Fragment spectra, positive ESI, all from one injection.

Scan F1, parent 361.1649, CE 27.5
69.9201; 197 | 79.0551; 183 <C6H7+> | 91.0548; 403 <C7H7+> | 103.0548; 176 <C8H7+> | 105.0705; 229 <C8H9+> | 107.0496; 522 <C7H7O+> | 121.0652; 247 <C8H9O+> | 129.0701; 413 <C10H9+> | 131.0860; 210 <C10H11+> | 137.0597; 284 <C8H9O2+> | 151.0754; 217 <C9H11O2+> | 153.0548; 163 <C8H9O3+> | 157.0646; 272 <C11H9O+> | 161.0601; 676 <C10H9O2+> | 161.0957; 230 <C11H13O+> | 163.0759; 335 <C10H11O2+ loss of C10H14O4> | 167.0707; 896 <C9H11O3+ loss of C11H14O3> | 181.0862; 1000 <C10H13O3+ loss of C10H12O3> | 189.0913; 973 <C12H13O2+ loss of C8H12O4> | 207.1023; 312 <C12H15O3+ loss of C8H10O3> | 225.0911; 198 <C15H13O2+ loss of C5H12O4> | 253.0871; 196 | 257.1175; 226 <C16H17O3+ loss of C4H8O3> | 283.0968; 160 <C17H15O4+ loss of C3H10O2> | 285.1118; 380 <C17H17O4+ loss of C3H8O2> | 315.1234; 247 <C18H19O5+ loss of C2H6O> | 317.1386; 264 <C18H21O5+ loss of C2H4O> | 361.1648; 166 <C20H25O6+ precursor>
Composition C20H25O6+; not identified further.

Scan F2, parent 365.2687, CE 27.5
57.0695; 64 <C4H9+> | 57.0727; 32 | 67.0537; 23 | 69.0694; 26 | 79.0536; 25 | 81.0692; 44 <C6H9+> | 85.0640; 59 <C5H9O+> | 91.0533; 24 | 93.0689; 26 | 95.0846; 37 | 105.0688; 23 | 107.0845; 25 | 109.0637; 111 | 119.0841; 20 | 123.0793; 37 | 137.0599; 26 | 151.0755; 70 <C9H11O2+> | 157.1002; 23 | 165.0913; 54 <C10H13O2+> | 263.2008; 1000 <C17H27O2+ loss of C5H10O2> | 264.2049; 24 | 347.2590; 182 <C22H35O3+ loss of H2O> | 365.2709; 368 <C22H37O4+ precursor>
Composition C22H37O4+; not identified further.

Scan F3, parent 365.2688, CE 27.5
55.0551; 18 <C4H7+> | 57.0708; 164 <C4H9+> | 67.0551; 24 <C5H7+> | 69.0707; 34 <C5H9+> | 79.0550; 23 <C6H7+> | 81.0706; 34 <C6H9+> | 85.0655; 102 <C5H9O+> | 91.0547; 20 <C7H7+> | 93.0705; 30 <C7H9+> | 95.0861; 23 <C7H11+> | 105.0704; 23 <C8H9+> | 107.0859; 26 <C8H11+> | 109.0651; 52 <C7H9O+> | 109.1016; 18 <C8H13+> | 119.0859; 22 <C9H11+> | 123.0806; 51 <C8H11O+> | 124.0881; 19 | 135.0805; 42 <C9H11O+> | 151.0757; 40 <C9H11O2+> | 152.0832; 74 <C9H12O2+•> | 165.0912; 100 <C10H13O2+> | 179.1068; 20 <C11H15O2+ loss of C11H22O2> | 194.1303; 43 <C12H18O2+•> | 207.1379; 22 <C13H19O2+ loss of C9H18O2> | 263.2008; 117 <C17H27O2+ loss of C5H10O2> | 291.1963; 23 <C18H27O3+ loss of C4H10O> | 347.2585; 246 <C22H35O3+ loss of H2O> | 365.2691; 1000 <C22H37O4+ precursor>
Likely formula C22H36O4 ([M+H]+, ion C22H37O4+).

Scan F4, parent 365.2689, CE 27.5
57.0697; 86 <C4H9+> | 57.0729; 27 | 67.0539; 36 | 69.0695; 29 | 79.0538; 22 | 81.0694; 40 <C6H9+> | 85.0643; 71 <C5H9O+> | 91.0536; 38 | 93.0692; 23 | 95.0848; 41 <C7H11+> | 105.0692; 31 | 107.0848; 29 | 109.0652; 140 <C7H9O+> | 119.0845; 22 | 123.0807; 50 <C8H11O+> | 135.1162; 20 | 137.0588; 31 | 151.0755; 75 <C9H11O2+> | 157.1003; 21 | 165.0914; 70 <C10H13O2+> | 263.2008; 1000 <C17H27O2+ loss of C5H10O2> | 264.2042; 31 | 305.2472; 23 | 319.2634; 22 | 347.2583; 218 <C22H35O3+ loss of H2O> | 365.2704; 442 <C22H37O4+ precursor>
Composition C22H37O4+; not identified further.

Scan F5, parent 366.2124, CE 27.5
59.0500; 146 <C3H7O+> | 60.0452; 184 | 67.0551; 113 <C5H7+> | 69.0343; 238 <C4H5O+> | 69.0707; 100 <C5H9+> | 71.0500; 162 <C4H7O+> | 79.0549; 113 <C6H7+> | 81.0706; 560 <C6H9+> | 85.0291; 299 <C4H5O2+> | 85.0654; 74 <C5H9O+> | 87.0447; 102 <C4H7O2+> | 93.0703; 73 <C7H9+> | 95.0861; 64 <C7H11+> | 97.0291; 92 <C5H5O2+> | 97.0654; 227 <C6H9O+> | 107.0859; 175 <C8H11+> | 109.0653; 76 <C7H9O+> | 109.1015; 248 <C8H13+> | 123.1170; 228 <C9H15+> | 127.0391; 66 <C6H7O3+> | 139.1116; 151 <C9H15O+> | 145.0497; 79 <C6H9O4+> | 151.1118; 374 <C10H15O+> | 157.1228; 156 <C9H17O2+> | 169.1224; 1000 <C10H17O2+ loss of C6H15NO6> | 187.1331; 375 <C10H19O3+ loss of C6H13NO5> | 207.0771; 157 | 323.1226; 87
Composition C16H32NO8+; not identified further.

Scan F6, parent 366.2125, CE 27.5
59.0499; 54 <C3H7O+> | 60.0453; 82 | 67.0550; 114 <C5H7+> | 69.0342; 106 <C4H5O+> | 71.0499; 235 <C4H7O+> | 79.0548; 68 <C6H7+> | 81.0706; 394 <C6H9+> | 85.0291; 245 <C4H5O2+> | 91.0548; 91 <C7H7+> | 93.0708; 145 <C7H9+> | 95.0498; 51 <C6H7O+> | 95.0861; 92 <C7H11+> | 97.0290; 72 <C5H5O2+> | 105.0703; 151 <C8H9+> | 107.0860; 652 <C8H11+> | 109.0651; 74 <C7H9O+> | 109.1015; 215 <C8H13+> | 120.0815; 34 | 123.1173; 277 <C9H15+> | 127.0390; 88 <C6H7O3+> | 133.1014; 458 <C10H13+> | 151.1118; 880 <C10H15O+> | 169.1225; 1000 <C10H17O2+ loss of C6H15NO6> | 199.0228; 28 | 204.0876; 33 | 240.7501; 29 | 331.1733; 48 | 348.2753; 36
Composition C16H32NO8+; not identified further.

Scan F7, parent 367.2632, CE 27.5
55.0551; 283 <C4H7+> | 67.0550; 420 <C5H7+> | 69.0707; 252 <C5H9+> | 79.0549; 439 <C6H7+> | 81.0705; 546 <C6H9+> | 91.0548; 628 <C7H7+> | 93.0705; 842 <C7H9+> | 95.0497; 381 <C6H7O+> | 95.0861; 640 <C7H11+> | 105.0703; 986 <C8H9+> | 107.0859; 647 <C8H11+> | 109.1016; 390 <C8H13+> | 117.0703; 286 <C9H9+> | 119.0859; 1000 <C9H11+> | 121.1015; 532 <C9H13+> | 129.0698; 217 <C10H9+> | 131.0856; 521 <C10H11+> | 133.1013; 637 <C10H13+> | 135.1169; 199 <C10H15+> | 142.0777; 227 <C11H10+•> | 143.0858; 342 <C11H11+> | 145.1013; 726 <C11H13+> | 157.1013; 538 <C12H13+> | 159.1173; 357 <C12H15+> | 161.0962; 408 <C11H13O+> | 169.1012; 223 <C13H13+ loss of C12H22O2> | 171.1169; 263 <C13H15+ loss of C12H20O2> | 173.1328; 246 <C13H17+ loss of C12H18O2>
Composition C25H35O2+; not identified further. Class: Prenol lipids.
Structure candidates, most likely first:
  CC(C=O)=CC=CC=C(C)C=CC=C(C)C=CC1C(C)=CC(O)CC1(C)C as [M+H]+ (0.19)
  CC(C=O)=CC=CC=C(C)C=CC=C(C)C=CC1(O)C(C)(C)CCCC1(C)O as [M+H-H2O]+ (0.08)
  something else (0.73)

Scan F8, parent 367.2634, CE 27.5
55.0551; 350 <C4H7+> | 67.0551; 593 <C5H7+> | 69.0708; 297 <C5H9+> | 79.0550; 430 <C6H7+> | 81.0705; 610 <C6H9+> | 85.0656; 353 <C5H9O+> | 91.0548; 592 <C7H7+> | 93.0705; 928 <C7H9+> | 95.0498; 393 <C6H7O+> | 95.0861; 667 <C7H11+> | 105.0704; 924 <C8H9+> | 107.0860; 600 <C8H11+> | 109.1017; 406 <C8H13+> | 117.0703; 236 <C9H9+> | 119.0858; 1000 <C9H11+> | 121.1014; 435 <C9H13+> | 131.0857; 597 <C10H11+> | 133.1013; 674 <C10H13+> | 143.0855; 436 <C11H11+> | 145.1014; 696 <C11H13+> | 157.1014; 501 <C12H13+> | 159.1171; 466 <C12H15+> | 161.0965; 452 <C11H13O+> | 171.1165; 267 <C13H15+ loss of C12H20O2> | 173.1329; 240 <C13H17+ loss of C12H18O2> | 183.1173; 252 <C14H15+ loss of C11H20O2> | 197.1327; 253 <C15H17+ loss of C10H18O2> | 209.1332; 252 <C16H17+ loss of C9H18O2>
Composition C25H35O2+; not identified further. Class: Prenol lipids.
Structure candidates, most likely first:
  CC(C=O)=CC=CC=C(C)C=CC=C(C)C=CC1C(C)=CC(O)CC1(C)C as [M+H]+ (0.19)
  CC(C=O)=CC=CC=C(C)C=CC=C(C)C=CC1(O)C(C)(C)CCCC1(C)O as [M+H-H2O]+ (0.08)
  something else (0.73)

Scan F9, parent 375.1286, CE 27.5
57.9527; 85 | 79.0548; 183 <C6H7+> | 95.0496; 275 <C6H7O+> | 107.0495; 1000 <C7H7O+> | 109.0285; 122 <C6H5O2+> | 123.0444; 98 <C7H7O2+> | 125.0241; 122 <C6H5O3+> | 149.0602; 109 <C9H9O2+> | 151.0394; 701 <C8H7O3+> | 151.8169; 91 | 177.0550; 157 <C10H9O3+ loss of C6H14O7> | 195.0648; 191 <C10H11O4+ loss of C6H12O6> | 226.0154; 86 | 304.2804; 86
Likely formula C16H22O10 ([M+H]+, ion C16H23O10+).
Structure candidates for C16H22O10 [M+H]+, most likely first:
  Secologanate, C=CC1C(OC2OC(CO)C(O)C(O)C2O)OC=C(C(=O)O)C1CC=O (0.10)
  Secologanic acid, C=CC1C(OC2OC(CO)C(O)C(O)C2O)OC=C2C(=O)OC(O)CC21 (0.04)
  something else (0.86)

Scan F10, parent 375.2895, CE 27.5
55.0186; 52 <C3H3O+> | 55.0551; 1000 <C4H7+> | 67.0551; 200 <C5H7+> | 69.0707; 72 <C5H9+> | 79.0550; 163 <C6H7+> | 81.0706; 221 <C6H9+> | 83.0862; 476 <C6H11+> | 91.0548; 131 <C7H7+> | 93.0705; 129 <C7H9+> | 95.0497; 71 <C6H7O+> | 95.0860; 130 <C7H11+> | 97.0653; 95 <C6H9O+> | 105.0704; 181 <C8H9+> | 107.0861; 107 <C8H11+> | 109.0652; 57 <C7H9O+> | 109.1015; 52 <C8H13+> | 117.0702; 73 <C9H9+> | 119.0859; 179 <C9H11+> | 121.1015; 81 <C9H13+> | 131.0859; 96 <C10H11+> | 133.1014; 121 <C10H13+> | 145.1013; 92 <C11H13+> | 147.1171; 109 <C11H15+> | 149.0964; 70 <C10H13O+> | 159.1167; 72 <C12H15+> | 173.1329; 56 <C13H17+> | 275.2007; 526 <C18H27O2+ loss of C6H12O> | 375.2930; 101 <C24H39O3+ precursor>
Composition C24H39O3+; not identified further.

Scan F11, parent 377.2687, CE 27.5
55.0551; 425 <C4H7+> | 57.0344; 111 <C3H5O+> | 67.0551; 230 <C5H7+> | 69.0707; 168 <C5H9+> | 79.0550; 475 <C6H7+> | 81.0706; 1000 <C6H9+> | 83.0862; 228 <C6H11+> | 91.0548; 190 <C7H7+> | 93.0705; 240 <C7H9+> | 95.0861; 256 <C7H11+> | 97.1018; 309 <C7H13+> | 105.0706; 174 <C8H9+> | 107.0860; 258 <C8H11+> | 109.0652; 388 <C7H9O+> | 109.1018; 110 <C8H13+> | 119.0855; 129 <C9H11+> | 121.1015; 101 <C9H13+> | 123.0807; 181 <C8H11O+> | 125.0963; 252 <C8H13O+> | 131.0855; 133 <C10H11+> | 133.1015; 113 <C10H13+> | 135.0803; 100 <C9H11O+> | 145.1015; 112 <C11H13+> | 161.0964; 101 <C11H13O+> | 189.1119; 172 <C9H17O4+ loss of C14H20> | 249.1852; 299 <C16H25O2+ loss of C7H12O2> | 359.2584; 624 <C23H35O3+ loss of H2O> | 377.2682; 147 <C23H37O4+ precursor>
Composition C23H37O4+; not identified further.

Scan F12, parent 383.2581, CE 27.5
67.0551; 336 <C5H7+> | 79.0550; 271 <C6H7+> | 81.0706; 337 <C6H9+> | 91.0549; 471 <C7H7+> | 93.0705; 1000 <C7H9+> | 95.0499; 258 <C6H7O+> | 95.0861; 399 <C7H11+> | 105.0704; 788 <C8H9+> | 107.0860; 395 <C8H11+> | 109.0652; 252 <C7H9O+> | 109.1016; 288 <C8H13+> | 119.0859; 457 <C9H11+> | 121.1016; 478 <C9H13+> | 123.0808; 285 <C8H11O+> | 131.0856; 258 <C10H11+> | 133.1015; 285 <C10H13+> | 135.0806; 197 <C9H11O+> | 143.0856; 191 <C11H11+> | 145.1011; 342 <C11H13+> | 147.0806; 270 <C10H11O+> | 149.0964; 232 <C10H13O+> | 151.0755; 387 | 157.1013; 361 <C12H13+> | 161.0961; 202 <C11H13O+> | 165.0912; 394 | 203.1431; 365 <C14H19O+ loss of C11H16O2> | 221.1537; 776 | 383.2575; 518 <C25H35O3+ precursor>
Level 3: related to the [M+H-H2O]+ ion of 5-[2-(furan-3-yl)ethyl]-8-hydroxy-5,6,8a-trimethyl-3,4,4a,6,7,8-hexahydronaphthalene-1-carboxylic acid, CC1CC(O)C2(C)C(C(=O)O)=CCCC2C1(C)CCc1ccoc1, with +C5H8 (+68.0626 Da). That gives C25H35O3+. The link is tentative.

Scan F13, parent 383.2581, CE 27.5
67.0551; 373 <C5H7+> | 79.0549; 380 <C6H7+> | 81.0706; 442 <C6H9+> | 91.0548; 490 <C7H7+> | 93.0705; 1000 <C7H9+> | 95.0497; 261 <C6H7O+> | 95.0862; 385 <C7H11+> | 105.0704; 862 <C8H9+> | 107.0861; 509 <C8H11+> | 109.0652; 270 <C7H9O+> | 109.1015; 249 <C8H13+> | 119.0859; 630 <C9H11+> | 121.1014; 555 <C9H13+> | 123.0807; 343 <C8H11O+> | 131.0858; 332 <C10H11+> | 133.1014; 343 <C10H13+> | 135.0807; 305 <C9H11O+> | 143.0857; 228 <C11H11+> | 145.1012; 368 <C11H13+> | 147.0805; 292 <C10H11O+> | 149.0962; 396 <C10H13O+> | 151.0754; 391 | 157.1014; 401 <C12H13+> | 161.0963; 282 <C11H13O+> | 165.0912; 479 | 203.1431; 304 <C14H19O+ loss of C11H16O2> | 221.1536; 879 | 383.2583; 730 <C25H35O3+ precursor>
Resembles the [M+H-H2O]+ spectrum of 5-[2-(furan-3-yl)ethyl]-8-hydroxy-5,6,8a-trimethyl-3,4,4a,6,7,8-hexahydronaphthalene-1-carboxylic acid (CC1CC(O)C2(C)C(C(=O)O)=CCCC2C1(C)CCc1ccoc1, m/z 315.1955); the precursor differs by +C5H8. That gives C25H35O3+. The scaffold is a hypothesis.

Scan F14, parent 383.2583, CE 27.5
67.0551; 560 <C5H7+> | 79.0549; 266 <C6H7+> | 81.0706; 424 <C6H9+> | 91.0549; 538 <C7H7+> | 93.0705; 1000 <C7H9+> | 95.0499; 228 <C6H7O+> | 95.0862; 399 <C7H11+> | 105.0705; 862 <C8H9+> | 107.0861; 428 <C8H11+> | 109.0655; 224 <C7H9O+> | 109.1016; 458 <C8H13+> | 119.0859; 613 <C9H11+> | 121.1015; 399 <C9H13+> | 123.0809; 297 <C8H11O+> | 131.0860; 221 <C10H11+> | 133.1013; 295 <C10H13+> | 135.0808; 233 <C9H11O+> | 143.0858; 261 <C11H11+> | 145.1014; 319 <C11H13+> | 147.0805; 216 <C10H11O+> | 149.0963; 307 <C10H13O+> | 151.0753; 422 | 157.1015; 377 <C12H13+> | 161.0962; 214 <C11H13O+> | 165.0914; 332 | 203.1438; 248 <C14H19O+ loss of C11H16O2> | 221.1536; 696 | 383.2579; 656 <C25H35O3+ precursor>
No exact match. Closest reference: 5-[2-(furan-3-yl)ethyl]-8-hydroxy-5,6,8a-trimethyl-3,4,4a,6,7,8-hexahydronaphthalene-1-carboxylic acid, CC1CC(O)C2(C)C(C(=O)O)=CCCC2C1(C)CCc1ccoc1 ([M+H-H2O]+ 315.1955), shifted by +68.0626 (+C5H8). That gives C25H35O3+. The link is tentative.

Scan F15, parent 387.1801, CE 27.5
53.0394; 34 | 79.0550; 168 <C6H7+> | 81.0705; 39 <C6H9+> | 91.0549; 183 <C7H7+ benzyl/tropylium> | 93.0705; 130 <C7H9+> | 95.0497; 46 <C6H7O+> | 103.0546; 65 <C8H7+> | 105.0703; 40 <C8H9+> | 107.0496; 302 <C7H7O+> | 121.0651; 172 <C8H9O+> | 123.0443; 44 <C7H7O2+> | 124.0523; 57 | 130.0777; 51 | 143.0858; 67 <C11H11+> | 145.1012; 164 <C11H13+> | 149.0601; 58 <C9H9O2+> | 151.0395; 56 <C8H7O3+> | 152.0465; 43 | 155.0855; 47 <C12H11+> | 158.0727; 214 <C11H10O+•> | 166.0628; 116 <C9H10O3+•> | 167.0704; 762 <C9H11O3+> | 173.0964; 305 <C12H13O+> | 181.0860; 1000 <C10H13O3+> | 195.1020; 70 <C11H15O3+ loss of C11H12O3> | 201.0912; 475 <C13H13O2+ loss of C9H14O4> | 233.1173; 378 <C14H17O3+ loss of C8H10O3> | 387.1855; 75 <C22H27O6+ precursor>
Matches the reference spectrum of Fragransin B2. Formula C22H28O7, ion [M+H-H2O]+, structure COc1cc(C2OC(c3cc(OC)c(O)c(OC)c3)C(C)C2C)cc(OC)c1O. Belongs to Furanoid lignans.

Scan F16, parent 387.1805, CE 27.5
79.0551; 46 <C6H7+> | 91.0550; 53 <C7H7+> | 93.0703; 26 | 94.0419; 39 | 103.0548; 32 | 107.0496; 76 <C7H7O+> | 115.0546; 25 | 117.0701; 29 | 121.0653; 36 | 122.0366; 87 | 131.0495; 28 | 132.0811; 25 | 137.0599; 1000 <C8H9O2+> | 143.0491; 31 | 145.1011; 30 | 151.0393; 76 <C8H7O3+> | 158.0727; 39 | 160.0759; 55 | 167.0706; 312 <C9H11O3+> | 173.0604; 39 | 173.0962; 51 <C12H13O+> | 181.0500; 149 <C9H9O4+> | 181.0860; 204 <C10H13O3+> | 191.0703; 53 <C11H11O3+ loss of C11H16O3> | 201.0908; 98 <C13H13O2+ loss of C9H14O4> | 233.1176; 93 <C14H17O3+ loss of C8H10O3> | 357.1335; 116 <C20H21O6+ loss of C2H6> | 369.1806; 74
Composition C22H27O6+; not identified further.

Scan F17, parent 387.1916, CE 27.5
70.0659; 117 <C4H8N+> | 94.0657; 114 <C6H8N+> | 98.0606; 116 <C5H8NO+> | 108.0816; 57 <C7H10N+> | 117.0576; 45 | 118.0654; 46 <C8H8N+> | 120.0448; 71 <C7H6NO+> | 124.0398; 54 <C6H6NO2+> | 130.0653; 108 <C9H8N+> | 132.0445; 51 <C8H6NO+> | 132.0810; 232 <C9H10N+> | 142.0657; 62 <C10H8N+> | 144.0809; 197 <C10H10N+> | 148.0758; 50 <C9H10NO+> | 150.0913; 119 <C9H12NO+> | 160.0759; 681 <C10H10NO+> | 164.1071; 97 <C10H14NO+> | 178.0865; 106 <C10H12NO2+> | 192.1020; 114 <C11H14NO2+ loss of C10H13NO3> | 201.1025; 98 <C12H13N2O+ loss of C9H14O4> | 220.0970; 197 <C12H14NO3+ loss of C9H13NO2> | 252.1234; 377 <C13H18NO4+ loss of C8H9NO> | 294.1335; 60 <C15H20NO5+ loss of C6H7N> | 309.1596; 52 <C19H21N2O2+ loss of C2H6O3> | 337.1561; 117 <C20H21N2O3+ loss of CH6O2> | 351.1705; 51 <C21H23N2O3+ loss of 2 H2O> | 369.1808; 662 <C21H25N2O4+ loss of H2O> | 387.1916; 1000 <C21H27N2O5+ precursor>
Likely formula C21H26N2O5 ([M+H]+, ion C21H27N2O5+).

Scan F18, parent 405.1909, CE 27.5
69.0706; 39 <C5H9+> | 79.0550; 81 | 91.0548; 56 | 93.0705; 42 | 95.0497; 73 <C6H7O+> | 103.0547; 42 | 105.0704; 49 <C8H9+> | 107.0496; 336 <C7H7O+> | 123.0444; 127 <C7H7O2+> | 131.0855; 35 | 135.0807; 60 <C9H11O+> | 143.0863; 38 | 145.1011; 64 <C11H13+> | 155.0700; 41 <C8H11O3+ (*c1cc(OC)c(O)c(OC)c1)> | 158.0729; 64 | 163.0756; 65 <C10H11O2+> | 167.0704; 1000 <C9H11O3+> | 173.0962; 94 <C12H13O+> | 181.0496; 210 <C9H9O4+> | 181.0858; 125 <C10H13O3+> | 183.0653; 56 <C9H11O4+> | 191.1070; 45 <C12H15O2+> | 195.1018; 172 <C11H15O3+> | 201.0910; 181 <C13H13O2+> | 219.1018; 211 <C13H15O3+ loss of C9H14O4> | 223.1316; 38 | 233.1174; 114 <C14H17O3+ loss of C8H12O4> | 251.1281; 404 <C14H19O4+ (*C1OC(c2cc(OC)c(O)c(OC)c2)C(C)C1C)>
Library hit: Fragransin B2; C22H28O7; [M+H]+; c1(OC)cc(C2OC(c3cc(OC)c(O)c(OC)c3)C(C)C2C)cc(OC)c1O. Compound class: Lignans, neolignans and related compounds / Furanoid lignans. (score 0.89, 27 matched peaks).

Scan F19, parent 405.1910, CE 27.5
79.0551; 95 | 91.0547; 92 | 93.0704; 50 | 95.0498; 120 <C6H7O+> | 105.0705; 79 <C8H9+> | 107.0496; 317 <C7H7O+> | 121.0654; 72 <C8H9O+> | 123.0444; 139 <C7H7O2+> | 131.0856; 56 | 135.0804; 47 <C9H11O+> | 137.0598; 94 <C8H9O2+> | 145.1012; 99 <C11H13+> | 147.0438; 49 | 149.0596; 39 | 151.0393; 39 | 155.0701; 45 <C8H11O3+ (*c1cc(OC)c(O)c(OC)c1)> | 158.0730; 57 | 163.0757; 83 <C10H11O2+> | 167.0705; 1000 <C9H11O3+> | 173.0962; 107 <C12H13O+> | 181.0498; 273 <C9H9O4+> | 181.0858; 164 <C10H13O3+> | 183.0665; 61 <C9H11O4+> | 195.1020; 153 <C11H15O3+> | 201.0912; 172 <C13H13O2+> | 219.1015; 193 <C13H15O3+ loss of C9H14O4> | 233.1174; 96 <C14H17O3+ loss of C8H12O4> | 251.1281; 435 <C14H19O4+ (*C1OC(c2cc(OC)c(O)c(OC)c2)C(C)C1C)>
Fragransin B2, C22H28O7, [M+H]+, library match (level 2). SMILES COc1cc(C2OC(c3cc(OC)c(O)c(OC)c3)C(C)C2C)cc(OC)c1O. Class: Furanoid lignans. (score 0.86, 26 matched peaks).

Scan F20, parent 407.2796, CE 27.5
55.0551; 329 <C4H7+> | 67.0551; 572 <C5H7+> | 69.0707; 264 <C5H9+> | 79.0550; 463 <C6H7+> | 81.0341; 196 <C5H5O+> | 81.0706; 935 <C6H9+> | 83.0862; 191 <C6H11+> | 91.0549; 507 <C7H7+> | 93.0705; 579 <C7H9+> | 95.0498; 310 <C6H7O+> | 95.0861; 1000 <C7H11+> | 105.0704; 559 <C8H9+> | 107.0861; 562 <C8H11+> | 109.1017; 333 <C8H13+> | 119.0859; 770 <C9H11+> | 121.1015; 407 <C9H13+> | 131.0858; 277 <C10H11+> | 133.1013; 490 <C10H13+> | 135.1169; 252 <C10H15+> | 143.0856; 189 <C11H11+> | 145.1013; 402 <C11H13+> | 147.1170; 213 <C11H15+> | 157.1017; 206 <C12H13+> | 159.1172; 276 <C12H15+> | 161.1328; 516 <C12H17+> | 187.1485; 566 <C14H19+> | 193.1225; 480 <C12H17O2+> | 201.1642; 230 <C15H21+>
Composition C24H39O5+; not identified further.

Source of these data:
Source given for the study: Nyssa sinensis
MS platform: Q Exactive
Project: Reference metabolome of Nyssa sinensis, several tissues, redundant spectra removed
